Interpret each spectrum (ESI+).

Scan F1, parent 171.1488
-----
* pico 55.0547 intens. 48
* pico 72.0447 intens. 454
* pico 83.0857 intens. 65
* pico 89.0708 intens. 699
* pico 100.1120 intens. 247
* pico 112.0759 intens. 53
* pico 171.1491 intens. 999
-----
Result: Ion C9H19N2O+, likely [M+H]+ of C9H18N2O; structure open. Observed at 622 s.
Peaks: 171.1491 = C9H19N2O+ precursor; 112.0759 = C6H10NO+ (C3H9N lost); 100.1120 = C6H14N+ (C3H5NO lost); 89.0708 = C3H9N2O+ (C6H10 lost); 83.0857 = C6H11+ (C3H8N2O lost); 72.0447 = C3H6NO+ (C6H13N lost); 55.0547 = C4H7+

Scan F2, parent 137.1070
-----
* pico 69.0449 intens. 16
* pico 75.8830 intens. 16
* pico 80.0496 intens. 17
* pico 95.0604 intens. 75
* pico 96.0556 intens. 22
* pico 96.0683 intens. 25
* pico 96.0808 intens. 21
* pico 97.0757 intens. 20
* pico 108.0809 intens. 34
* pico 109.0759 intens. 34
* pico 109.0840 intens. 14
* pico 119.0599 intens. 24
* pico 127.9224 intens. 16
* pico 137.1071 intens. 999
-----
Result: Ion C8H13N2+, likely [M+H]+ of C8H12N2; structure open. Observed at 613 s.
Peaks: 137.1071 = C8H13N2+ precursor; 109.0759 = C6H9N2+ (C2H4 lost); 108.0809 = C7H10N+ (CH3N lost); 97.0757 = C5H9N2+ (C3H4 lost); 96.0808 = C6H10N+ (C2H3N lost); 95.0604 = C5H7N2+ (C3H6 lost); 80.0496 = C5H6N+ (C3H7N lost); 69.0449 = C3H5N2+ (C5H8 lost)

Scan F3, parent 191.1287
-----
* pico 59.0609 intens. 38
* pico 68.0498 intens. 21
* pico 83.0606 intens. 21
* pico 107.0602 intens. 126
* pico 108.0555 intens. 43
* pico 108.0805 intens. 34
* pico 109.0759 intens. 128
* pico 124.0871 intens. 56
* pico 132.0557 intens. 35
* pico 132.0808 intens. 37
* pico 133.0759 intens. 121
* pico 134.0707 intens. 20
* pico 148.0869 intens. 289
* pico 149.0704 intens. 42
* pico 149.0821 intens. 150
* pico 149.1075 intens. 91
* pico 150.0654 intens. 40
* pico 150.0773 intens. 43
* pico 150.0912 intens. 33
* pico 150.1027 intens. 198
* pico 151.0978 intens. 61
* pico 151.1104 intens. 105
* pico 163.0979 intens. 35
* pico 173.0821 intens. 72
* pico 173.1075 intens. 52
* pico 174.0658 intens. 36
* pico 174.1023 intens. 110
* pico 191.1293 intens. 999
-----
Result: Composition C10H15N4+; not identified further. Observed at 767 s.
Peaks: 191.1293 = C10H15N4+ precursor; 174.1023 = C10H12N3+ (NH3 lost); 163.0979 = C8H11N4+ (C2H4 lost); 151.1104 = C8H13N3+•; 151.0978 = C7H11N4+ (C3H4 lost); 150.1027 = C8H12N3+ (C2H3N lost); 149.1075 = C9H13N2+ (CH2N2 lost); 149.0821 = C7H9N4+ (C3H6 lost); 148.0869 = C8H10N3+ (C2H5N lost); 134.0707 = C7H8N3+ (C3H7N lost); 133.0759 = C8H9N2+ (C2H6N2 lost); 132.0808 = C9H10N+ (CH5N3 lost); 132.0557 = C7H6N3+ (C3H9N lost); 124.0871 = C6H10N3+ (C4H5N lost); 109.0759 = C6H9N2+ (C4H6N2 lost); 108.0805 = C7H10N+ (C3H5N3 lost); 108.0555 = C5H6N3+ (C5H9N lost); 107.0602 = C6H7N2+ (C4H8N2 lost); 83.0606 = C4H7N2+; 68.0498 = C4H6N+; 59.0609 = C2H7N2+

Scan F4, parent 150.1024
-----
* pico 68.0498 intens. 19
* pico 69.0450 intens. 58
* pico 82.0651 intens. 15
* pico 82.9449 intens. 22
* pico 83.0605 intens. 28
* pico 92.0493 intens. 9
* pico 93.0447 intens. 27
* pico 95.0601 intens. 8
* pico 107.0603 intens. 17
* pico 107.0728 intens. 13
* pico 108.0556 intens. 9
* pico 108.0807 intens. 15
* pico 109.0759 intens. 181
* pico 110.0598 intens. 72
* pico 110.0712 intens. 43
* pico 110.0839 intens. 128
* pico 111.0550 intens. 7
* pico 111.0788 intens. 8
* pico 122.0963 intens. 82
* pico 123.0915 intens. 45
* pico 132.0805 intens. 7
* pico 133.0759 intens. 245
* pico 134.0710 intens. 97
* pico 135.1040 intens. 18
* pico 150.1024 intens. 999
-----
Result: Composition C8H12N3+; not identified further. Observed at 767 s.
Peaks: 150.1024 = C8H12N3+ precursor; 134.0710 = C7H8N3+ (CH4 lost); 133.0759 = C8H9N2+ (NH3 lost); 123.0915 = C7H11N2+ (HCN lost); 110.0712 = C5H8N3+ (C3H4 lost); 109.0759 = C6H9N2+ (C2H3N lost); 108.0807 = C7H10N+ (CH2N2 lost); 107.0603 = C6H7N2+ (C2H5N lost); 93.0447 = C5H5N2+ (C3H7N lost); 83.0605 = C4H7N2+ (C4H5N lost); 82.0651 = C5H8N+ (C3H4N2 lost); 69.0450 = C3H5N2+ (C5H7N lost); 68.0498 = C4H6N+ (C4H6N2 lost)

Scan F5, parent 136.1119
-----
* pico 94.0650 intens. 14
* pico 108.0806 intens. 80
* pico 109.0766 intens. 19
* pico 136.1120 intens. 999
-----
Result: Composition C9H14N+; not identified further. Observed at 673 s.
Peaks: 136.1120 = C9H14N+ precursor; 108.0806 = C7H10N+ (C2H4 lost); 94.0650 = C6H8N+ (C3H6 lost)

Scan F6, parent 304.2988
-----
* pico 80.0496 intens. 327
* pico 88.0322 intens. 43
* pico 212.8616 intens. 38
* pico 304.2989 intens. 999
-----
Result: Composition C21H38N+; not identified further. Class: Pyridines and derivatives. Observed at 599 s.
Peaks: 304.2989 = C21H38N+ precursor; 80.0496 = C5H6N+

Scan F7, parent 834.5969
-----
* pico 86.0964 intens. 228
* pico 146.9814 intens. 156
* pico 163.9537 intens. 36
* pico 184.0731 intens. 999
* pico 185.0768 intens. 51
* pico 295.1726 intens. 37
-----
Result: [M+H]+ of PC 40:6, C48H84NO8P. Observed at 621 s.
Peaks: 184.0731 = C5H15NO4P+; 86.0964 = C5H12N+

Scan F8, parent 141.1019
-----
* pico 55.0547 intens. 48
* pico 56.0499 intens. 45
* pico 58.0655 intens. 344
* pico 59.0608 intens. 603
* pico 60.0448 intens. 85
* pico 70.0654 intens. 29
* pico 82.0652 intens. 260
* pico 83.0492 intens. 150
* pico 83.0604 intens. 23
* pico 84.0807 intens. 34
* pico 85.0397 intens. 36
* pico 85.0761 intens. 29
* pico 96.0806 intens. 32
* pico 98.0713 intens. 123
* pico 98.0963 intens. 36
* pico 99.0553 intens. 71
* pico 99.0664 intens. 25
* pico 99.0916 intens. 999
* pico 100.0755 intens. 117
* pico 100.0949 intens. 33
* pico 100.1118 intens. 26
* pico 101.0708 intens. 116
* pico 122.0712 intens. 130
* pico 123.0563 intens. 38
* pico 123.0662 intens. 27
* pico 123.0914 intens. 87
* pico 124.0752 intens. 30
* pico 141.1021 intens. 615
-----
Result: Composition C7H13N2O+; not identified further. Observed at 766 s.
Peaks: 141.1021 = C7H13N2O+ precursor; 123.0914 = C7H11N2+ (H2O lost); 101.0708 = C4H9N2O+ (C3H4 lost); 100.0755 = C5H10NO+ (C2H3N lost); 99.0916 = C5H11N2+ (C2H2O lost); 99.0553 = C4H7N2O+ (C3H6 lost); 83.0492 = C5H7O+ (C2H6N2 lost); 82.0652 = C5H8N+ (C2H5NO lost); 60.0448 = C2H6NO+ (C5H7N lost); 59.0608 = C2H7N2+ (C5H6O lost); 58.0655 = C3H8N+ (C4H5NO lost); 56.0499 = C3H6N+ (C4H7NO lost); 55.0547 = C4H7+ (C3H6N2O lost)

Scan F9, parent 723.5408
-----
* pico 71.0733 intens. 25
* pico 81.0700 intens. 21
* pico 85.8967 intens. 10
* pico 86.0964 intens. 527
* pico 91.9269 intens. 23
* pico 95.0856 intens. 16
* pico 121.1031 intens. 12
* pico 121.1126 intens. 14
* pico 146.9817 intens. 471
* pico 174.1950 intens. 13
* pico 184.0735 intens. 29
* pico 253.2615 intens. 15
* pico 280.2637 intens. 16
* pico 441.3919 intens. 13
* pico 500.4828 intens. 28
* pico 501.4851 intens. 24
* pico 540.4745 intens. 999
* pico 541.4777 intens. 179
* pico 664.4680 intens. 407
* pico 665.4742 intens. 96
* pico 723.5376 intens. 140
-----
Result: Composition C39H77N2NaO6P+; not identified further. Observed at 607 s.
Peaks: 723.5376 = C39H77N2NaO6P+ precursor; 664.4680 = C36H68NNaO6P+ (C3H9N lost); 540.4745 = C34H63NNaO2+; 146.9817 = C2H5NaO4P+; 86.0964 = C5H12N+

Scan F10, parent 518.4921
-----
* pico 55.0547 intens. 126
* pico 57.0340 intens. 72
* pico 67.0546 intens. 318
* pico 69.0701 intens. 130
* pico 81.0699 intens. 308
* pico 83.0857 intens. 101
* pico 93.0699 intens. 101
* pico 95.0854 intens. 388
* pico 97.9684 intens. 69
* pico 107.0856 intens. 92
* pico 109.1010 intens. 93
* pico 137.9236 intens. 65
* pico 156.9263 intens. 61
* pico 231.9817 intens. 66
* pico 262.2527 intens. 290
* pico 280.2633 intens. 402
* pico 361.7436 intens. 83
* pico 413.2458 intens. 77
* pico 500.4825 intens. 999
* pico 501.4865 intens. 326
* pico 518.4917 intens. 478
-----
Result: Composition C34H64NO2+; not identified further. Observed at 676 s.
Peaks: 518.4917 = C34H64NO2+ precursor; 500.4825 = C34H62NO+ (H2O lost); 280.2633 = C18H34NO+; 262.2527 = C18H32N+; 109.1010 = C8H13+; 107.0856 = C8H11+; 95.0854 = C7H11+; 93.0699 = C7H9+; 83.0857 = C6H11+; 81.0699 = C6H9+; 69.0701 = C5H9+; 67.0546 = C5H7+; 57.0340 = C3H5O+; 55.0547 = C4H7+

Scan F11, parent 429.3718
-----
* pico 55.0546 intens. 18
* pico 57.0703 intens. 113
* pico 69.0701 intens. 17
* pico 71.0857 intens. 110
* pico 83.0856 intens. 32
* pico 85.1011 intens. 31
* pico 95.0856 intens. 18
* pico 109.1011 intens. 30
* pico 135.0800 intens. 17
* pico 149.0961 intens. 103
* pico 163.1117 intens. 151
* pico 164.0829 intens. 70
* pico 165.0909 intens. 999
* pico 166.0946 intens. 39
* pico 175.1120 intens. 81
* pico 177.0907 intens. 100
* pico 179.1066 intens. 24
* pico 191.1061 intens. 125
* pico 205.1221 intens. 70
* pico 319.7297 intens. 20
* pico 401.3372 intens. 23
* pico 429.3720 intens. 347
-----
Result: Composition C29H49O2+; not identified further. Class: Prenol lipids. Observed at 656 s.
Peaks: 429.3720 = C29H49O2+ precursor; 205.1221 = C13H17O2+; 191.1061 = C12H15O2+; 177.0907 = C11H13O2+; 175.1120 = C12H15O+; 165.0909 = C10H13O2+; 163.1117 = C11H15O+; 149.0961 = C10H13O+; 71.0857 = C5H11+; 57.0703 = C4H9+
Possible structures (probability): 12% Cc1c(C)c2c(c(C)c1O)C=CC(C)(CCCC(C)CCCC(C)CCCC(C)C)O2 as [M+H]+; 9% Tocopherylquinone, CC1=C(C)C(=O)C(CCC(C)(O)CCCC(C)CCCC(C)CCCC(C)C)=C(C)C1=O as [M+H-H2O]+; 4% Cc1c(C)c2c(c(C)c1O)CCC(C)(CCCC(C)CCCC(C)CCCC(C)(C)O)O2 as [M+H-H2O]+; 3% 13-hydroxy-alpha-tocopherol, Cc1c(C)c2c(c(C)c1O)CCC(C)(CCCC(C)CCCC(C)CCCC(C)CO)O2 as [M+H-H2O]+; 72% not listed

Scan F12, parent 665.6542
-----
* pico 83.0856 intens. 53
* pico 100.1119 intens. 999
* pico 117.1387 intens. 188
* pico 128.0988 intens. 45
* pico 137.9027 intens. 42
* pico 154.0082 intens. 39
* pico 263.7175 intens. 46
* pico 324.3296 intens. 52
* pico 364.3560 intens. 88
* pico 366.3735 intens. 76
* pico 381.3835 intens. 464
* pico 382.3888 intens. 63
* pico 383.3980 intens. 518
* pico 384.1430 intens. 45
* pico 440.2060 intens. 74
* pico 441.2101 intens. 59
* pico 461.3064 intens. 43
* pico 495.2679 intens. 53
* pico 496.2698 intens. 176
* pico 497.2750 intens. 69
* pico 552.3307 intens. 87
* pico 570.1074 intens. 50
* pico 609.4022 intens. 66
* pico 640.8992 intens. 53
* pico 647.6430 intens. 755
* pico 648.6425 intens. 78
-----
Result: Ion C42H85N2O3+, likely [M+H]+ of C42H84N2O3; structure open. Class: Fatty Acyls. Observed at 716 s.
Peaks: 647.6430 = C42H83N2O2+ (H2O lost); 383.3980 = C24H51N2O+; 381.3835 = C24H49N2O+; 366.3735 = C24H48NO+; 364.3560 = C24H46NO+; 117.1387 = C6H17N2+; 100.1119 = C6H14N+; 83.0856 = C6H11+
Possible structures for C42H84N2O3 [M+H]+ (probability): 12% CCCCCCCCCCCCCCCCCC(=O)NCCCCCCNC(=O)CCCCCCCCCCC(O)CCCCCC (in silico); 4% CCCCCCCCCCCCCCCCCC(=O)NCCCCCCNC(=O)CC(O)CCCCCCCCCCCCCCC (in silico); 84% not listed

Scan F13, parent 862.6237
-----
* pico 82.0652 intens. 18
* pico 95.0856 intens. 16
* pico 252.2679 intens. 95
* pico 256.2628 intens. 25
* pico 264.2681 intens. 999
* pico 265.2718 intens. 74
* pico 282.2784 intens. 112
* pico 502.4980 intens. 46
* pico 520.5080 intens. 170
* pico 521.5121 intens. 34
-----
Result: C46H87NO13, seen as [M+H]+: Hex2Cer 18:1;O2/16:0. Double-bond positions are not determined. (dihexosylceramide). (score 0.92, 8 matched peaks). Observed at 625 s.
Peaks: 520.5080 = C34H66NO2+; 502.4980 = C34H64NO+; 282.2784 = C18H36NO+; 264.2681 = C18H34N+; 256.2628 = C16H34NO+; 252.2679 = C17H34N+; 95.0856 = C7H11+; 82.0652 = C5H8N+

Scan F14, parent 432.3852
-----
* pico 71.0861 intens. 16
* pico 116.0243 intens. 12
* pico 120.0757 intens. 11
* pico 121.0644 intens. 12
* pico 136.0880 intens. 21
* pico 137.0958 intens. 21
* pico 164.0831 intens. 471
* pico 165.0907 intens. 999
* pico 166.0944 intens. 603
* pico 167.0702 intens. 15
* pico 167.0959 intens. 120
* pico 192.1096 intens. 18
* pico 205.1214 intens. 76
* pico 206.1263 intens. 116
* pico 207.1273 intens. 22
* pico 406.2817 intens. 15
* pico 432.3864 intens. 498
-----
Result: Not annotated. Observed at 676 s.

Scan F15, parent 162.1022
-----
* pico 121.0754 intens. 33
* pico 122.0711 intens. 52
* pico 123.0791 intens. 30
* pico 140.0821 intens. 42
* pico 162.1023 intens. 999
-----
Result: Composition C9H12N3+; not identified further. Observed at 620 s.
Peaks: 162.1023 = C9H12N3+ precursor; 123.0791 = C6H9N3+•; 122.0711 = C6H8N3+ (C3H4 lost); 121.0754 = C7H9N2+ (C2H3N lost)

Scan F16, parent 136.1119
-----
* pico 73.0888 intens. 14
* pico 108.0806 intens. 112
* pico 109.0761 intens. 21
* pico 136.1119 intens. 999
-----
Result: Composition C9H14N+; not identified further. Observed at 703 s.
Peaks: 136.1119 = C9H14N+ precursor; 108.0806 = C7H10N+ (C2H4 lost)

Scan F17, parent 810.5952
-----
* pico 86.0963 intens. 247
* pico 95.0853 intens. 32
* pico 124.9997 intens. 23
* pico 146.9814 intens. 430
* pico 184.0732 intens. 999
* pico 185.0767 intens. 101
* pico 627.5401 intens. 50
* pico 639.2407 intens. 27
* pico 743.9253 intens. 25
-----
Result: Ion C46H85NO8P+, likely [M+H]+ of C46H84NO8P; structure open. Observed at 623 s.
Peaks: 184.0732 = C5H15NO4P+; 86.0963 = C5H12N+

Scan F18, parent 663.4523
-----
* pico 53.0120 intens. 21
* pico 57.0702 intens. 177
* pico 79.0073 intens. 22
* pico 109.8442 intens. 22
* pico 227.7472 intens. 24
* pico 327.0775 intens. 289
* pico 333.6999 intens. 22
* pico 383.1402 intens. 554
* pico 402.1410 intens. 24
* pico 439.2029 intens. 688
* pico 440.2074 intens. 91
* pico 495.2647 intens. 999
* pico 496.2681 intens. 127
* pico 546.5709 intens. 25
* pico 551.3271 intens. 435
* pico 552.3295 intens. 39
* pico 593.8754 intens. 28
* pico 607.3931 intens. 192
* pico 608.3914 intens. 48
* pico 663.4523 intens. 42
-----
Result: Composition C42H64O4P+; not identified further. Class: Organic phosphoric acids and derivatives. Observed at 715 s.
Peaks: 663.4523 = C42H64O4P+ precursor; 551.3271 = C34H48O4P+; 495.2647 = C30H40O4P+; 439.2029 = C26H32O4P+; 383.1402 = C22H24O4P+; 327.0775 = C18H16O4P+; 57.0702 = C4H9+

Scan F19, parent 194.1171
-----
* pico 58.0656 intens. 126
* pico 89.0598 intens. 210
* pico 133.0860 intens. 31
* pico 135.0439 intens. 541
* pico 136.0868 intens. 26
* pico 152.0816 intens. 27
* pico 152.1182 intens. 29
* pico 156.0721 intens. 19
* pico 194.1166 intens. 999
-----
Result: Composition C11H16NO2+; not identified further. Observed at 618 s.
Peaks: 194.1166 = C11H16NO2+ precursor; 135.0439 = C8H7O2+ (C3H9N lost); 58.0656 = C3H8N+
Possible structures for C11H16NO2 [M]+ (probability): 34% (4-carboxyphenyl)methyl-trimethylazanium, C[N+](C)(C)Cc1ccc(C(=O)O)cc1; 66% not listed

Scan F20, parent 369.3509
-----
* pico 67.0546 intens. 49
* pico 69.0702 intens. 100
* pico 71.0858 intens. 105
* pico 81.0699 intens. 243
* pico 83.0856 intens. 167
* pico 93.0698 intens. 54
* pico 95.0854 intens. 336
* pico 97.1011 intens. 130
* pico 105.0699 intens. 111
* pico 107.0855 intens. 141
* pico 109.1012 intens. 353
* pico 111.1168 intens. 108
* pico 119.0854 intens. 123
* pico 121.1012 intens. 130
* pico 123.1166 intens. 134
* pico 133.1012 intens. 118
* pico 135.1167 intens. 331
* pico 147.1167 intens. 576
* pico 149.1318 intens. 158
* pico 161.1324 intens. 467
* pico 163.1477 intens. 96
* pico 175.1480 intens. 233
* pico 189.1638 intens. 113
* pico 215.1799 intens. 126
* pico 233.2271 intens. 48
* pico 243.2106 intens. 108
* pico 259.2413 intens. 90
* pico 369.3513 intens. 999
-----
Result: Composition C27H45+; not identified further. Class: Steroids and steroid derivatives. Observed at 680 s.
Peaks: 369.3513 = C27H45+ precursor; 259.2413 = C19H31+; 243.2106 = C18H27+; 233.2271 = C17H29+; 215.1799 = C16H23+; 189.1638 = C14H21+; 175.1480 = C13H19+; 163.1477 = C12H19+; 161.1324 = C12H17+; 149.1318 = C11H17+; 147.1167 = C11H15+; 135.1167 = C10H15+; 133.1012 = C10H13+; 123.1166 = C9H15+; 121.1012 = C9H13+; 119.0854 = C9H11+; 111.1168 = C8H15+; 109.1012 = C8H13+; 107.0855 = C8H11+; 105.0699 = C8H9+; 97.1011 = C7H13+; 95.0854 = C7H11+; 93.0698 = C7H9+; 83.0856 = C6H11+; 81.0699 = C6H9+; 71.0858 = C5H11+; 69.0702 = C5H9+; 67.0546 = C5H7+

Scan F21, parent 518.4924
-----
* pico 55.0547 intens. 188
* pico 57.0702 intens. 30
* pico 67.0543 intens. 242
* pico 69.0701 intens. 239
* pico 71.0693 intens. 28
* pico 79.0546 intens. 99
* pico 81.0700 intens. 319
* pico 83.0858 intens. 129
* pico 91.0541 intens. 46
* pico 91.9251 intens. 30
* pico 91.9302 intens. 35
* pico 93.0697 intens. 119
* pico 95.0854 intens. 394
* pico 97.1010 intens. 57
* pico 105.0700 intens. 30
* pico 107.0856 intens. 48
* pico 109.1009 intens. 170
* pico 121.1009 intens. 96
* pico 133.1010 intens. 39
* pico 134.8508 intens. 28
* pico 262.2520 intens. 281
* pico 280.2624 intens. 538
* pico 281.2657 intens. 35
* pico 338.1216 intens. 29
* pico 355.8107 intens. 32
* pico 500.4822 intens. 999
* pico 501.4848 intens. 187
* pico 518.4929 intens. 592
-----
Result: Composition C34H64NO2+; not identified further. Observed at 645 s.
Peaks: 518.4929 = C34H64NO2+ precursor; 500.4822 = C34H62NO+ (H2O lost); 280.2624 = C18H34NO+; 262.2520 = C18H32N+; 121.1009 = C9H13+; 109.1009 = C8H13+; 107.0856 = C8H11+; 97.1010 = C7H13+; 95.0854 = C7H11+; 93.0697 = C7H9+; 91.0541 = C7H7+; 83.0858 = C6H11+; 81.0700 = C6H9+; 79.0546 = C6H7+; 69.0701 = C5H9+; 67.0543 = C5H7+; 55.0547 = C4H7+

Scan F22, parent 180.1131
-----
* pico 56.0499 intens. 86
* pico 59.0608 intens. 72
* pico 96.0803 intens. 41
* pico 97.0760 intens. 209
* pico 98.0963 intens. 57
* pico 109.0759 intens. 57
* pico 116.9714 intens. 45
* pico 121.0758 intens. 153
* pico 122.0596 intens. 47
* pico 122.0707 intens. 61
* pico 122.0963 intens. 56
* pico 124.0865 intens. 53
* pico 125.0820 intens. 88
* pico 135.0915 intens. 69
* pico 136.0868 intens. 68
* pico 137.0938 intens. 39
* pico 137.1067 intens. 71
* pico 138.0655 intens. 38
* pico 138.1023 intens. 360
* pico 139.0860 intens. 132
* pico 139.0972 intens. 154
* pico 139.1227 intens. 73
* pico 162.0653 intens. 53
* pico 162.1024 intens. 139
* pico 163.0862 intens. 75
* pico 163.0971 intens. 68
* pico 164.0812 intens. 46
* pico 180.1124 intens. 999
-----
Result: Composition C9H14N3O+; not identified further. Observed at 766 s.
Peaks: 180.1124 = C9H14N3O+ precursor; 164.0812 = C8H10N3O+ (CH4 lost); 163.0862 = C9H11N2O+ (NH3 lost); 162.1024 = C9H12N3+ (H2O lost); 139.0860 = C7H11N2O+ (C2H3N lost); 138.1023 = C7H12N3+ (C2H2O lost); 138.0655 = C6H8N3O+ (C3H6 lost); 137.1067 = C8H13N2+ (HNCO lost); 137.0938 = C7H11N3+•; 136.0868 = C7H10N3+ (C2H4O lost); 135.0915 = C8H11N2+ (CH3NO lost); 124.0865 = C6H10N3+ (C3H4O lost); 122.0963 = C8H12N+ (CH2N2O lost); 122.0707 = C6H8N3+ (C3H6O lost); 122.0596 = C7H8NO+ (C2H6N2 lost); 121.0758 = C7H9N2+ (C2H5NO lost); 109.0759 = C6H9N2+ (C3H5NO lost); 98.0963 = C6H12N+ (C3H2N2O lost); 97.0760 = C5H9N2+ (C4H5NO lost); 96.0803 = C6H10N+ (C3H4N2O lost); 59.0608 = C2H7N2+; 56.0499 = C3H6N+

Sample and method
Source: Homo sapiens
MS platform: Q Exactive
Study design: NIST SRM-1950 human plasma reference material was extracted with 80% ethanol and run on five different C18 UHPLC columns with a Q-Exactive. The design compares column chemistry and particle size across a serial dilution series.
Material: serum (NIST SRM 1950)
Dose: dilution factor 1
Method: Luna 1.6 um C18 Polar
Extract: 80% ethanol
Data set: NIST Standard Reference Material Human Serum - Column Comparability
